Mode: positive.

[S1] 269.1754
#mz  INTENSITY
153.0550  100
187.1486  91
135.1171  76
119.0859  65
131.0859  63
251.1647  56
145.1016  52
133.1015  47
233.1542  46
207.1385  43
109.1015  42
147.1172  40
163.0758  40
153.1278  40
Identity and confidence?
Main product ions: 187.1486 C14H19+, 153.0550 C8H9O3+, 135.1171 C10H15+, 119.0859 C9H11+. Ion formula C15H25O4+; adduct and structure open. Estimated probability 0.99. It comes off at 241 s.

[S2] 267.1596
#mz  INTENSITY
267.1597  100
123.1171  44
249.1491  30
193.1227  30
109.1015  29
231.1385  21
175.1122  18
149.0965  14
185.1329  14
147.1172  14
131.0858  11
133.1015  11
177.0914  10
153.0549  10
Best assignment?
Peaks explained: 249.1491 C15H21O3+, 231.1385 C15H19O2+, 193.1227 C12H17O2+, 175.1122 C12H15O+, 123.1171 C9H15+, 109.1015 C8H13+. Ion formula C15H23O4+; adduct and structure open. Estimated probability 0.99. It comes off at 247 s.

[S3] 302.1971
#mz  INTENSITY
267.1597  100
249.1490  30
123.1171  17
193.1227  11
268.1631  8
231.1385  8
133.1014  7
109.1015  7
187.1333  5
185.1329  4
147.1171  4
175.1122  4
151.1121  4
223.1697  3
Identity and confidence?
Peaks explained: 267.1597 C15H23O4+, 249.1490 C15H21O3+, 123.1171 C9H15+. Ion C15H28NO5+, likely [M+NH4]+ of C15H24O5; structure open. Estimated probability 0.98. It comes off at 247 s.

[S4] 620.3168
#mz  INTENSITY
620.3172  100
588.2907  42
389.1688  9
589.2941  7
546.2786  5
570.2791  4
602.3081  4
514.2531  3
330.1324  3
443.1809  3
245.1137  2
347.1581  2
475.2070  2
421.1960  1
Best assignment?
C33H40F2N7O3+ fits the precursor and fragments; [M+H]+ of C33H39F2N7O3. Structure not assigned. It comes off at 249 s.

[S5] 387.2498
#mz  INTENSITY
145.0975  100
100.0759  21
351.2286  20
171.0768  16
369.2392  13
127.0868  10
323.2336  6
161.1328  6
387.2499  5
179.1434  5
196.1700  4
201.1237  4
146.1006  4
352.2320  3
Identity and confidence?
Assigned ions: 351.2286 C19H31N2O4+, 171.0768 C7H11N2O3+, 145.0975 C6H13N2O2+, 100.0759 C5H10NO+. Ion C19H35N2O6+, likely [M+H]+ of C19H34N2O6; structure open. Likely class: Carboxylic acids and derivatives. Estimated probability 0.97. It comes off at 251 s.

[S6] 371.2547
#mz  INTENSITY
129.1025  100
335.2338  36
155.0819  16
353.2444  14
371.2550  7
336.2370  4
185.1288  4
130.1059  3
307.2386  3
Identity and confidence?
Fragment formulas: 335.2338 C19H31N2O3+, 129.1025 C6H13N2O+. Ion C19H35N2O5+, likely [M+H]+ of C19H34N2O5; structure open. Likely class: Carboxylic acids and derivatives. Estimated probability 0.95. It comes off at 261 s.

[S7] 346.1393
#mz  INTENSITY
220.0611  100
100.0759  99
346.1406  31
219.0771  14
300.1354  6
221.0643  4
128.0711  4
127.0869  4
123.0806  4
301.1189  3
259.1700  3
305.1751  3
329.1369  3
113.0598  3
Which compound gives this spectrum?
Peaks explained: 300.1354 C16H18N3O3+, 220.0611 C11H10NO4+, 219.0771 C11H11N2O3+, 100.0759 C5H10NO+. Ion formula probably C17H20N3O5+. Estimated probability 0.62. It comes off at 282 s.

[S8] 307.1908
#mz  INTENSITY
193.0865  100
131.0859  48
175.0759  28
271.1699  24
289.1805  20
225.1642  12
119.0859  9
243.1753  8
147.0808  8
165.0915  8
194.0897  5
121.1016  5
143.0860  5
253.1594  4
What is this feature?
Fragment formulas: 193.0865 C11H13O3+, 175.0759 C11H11O2+, 131.0859 C10H11+. Ion formula C18H27O4+; adduct and structure open. Estimated probability 0.98. It comes off at 324 s.

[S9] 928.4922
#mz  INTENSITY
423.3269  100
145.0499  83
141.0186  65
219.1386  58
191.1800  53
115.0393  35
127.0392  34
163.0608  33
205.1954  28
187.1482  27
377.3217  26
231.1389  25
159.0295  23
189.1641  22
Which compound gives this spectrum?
Fragment formulas: 423.3269 C29H43O2+, 145.0499 C6H9O4+. Ion C46H74NO18+, likely [M+NH4]+ of C46H70O18; structure open. Estimated probability 0.99. It comes off at 347 s.

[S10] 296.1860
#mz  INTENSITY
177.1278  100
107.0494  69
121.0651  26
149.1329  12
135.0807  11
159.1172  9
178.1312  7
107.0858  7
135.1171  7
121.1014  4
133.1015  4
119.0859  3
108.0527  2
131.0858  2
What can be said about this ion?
Fragments: 177.1278 C12H17O+, 107.0494 C7H7O+. Ion formula C16H26NO4+; adduct and structure open. Estimated probability 0.99. It comes off at 369 s.

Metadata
Organism or sample type: Streptomyces sp.
MS platform: Q Exactive
Run details: medium: ISP-2 agar; extract: methanol; time: 14 days; material: culture extract; method: C18 reversed phase, positive mode DDA, Q Exactive
Dataset: 100 actinobacteria strains in ISP-2 media
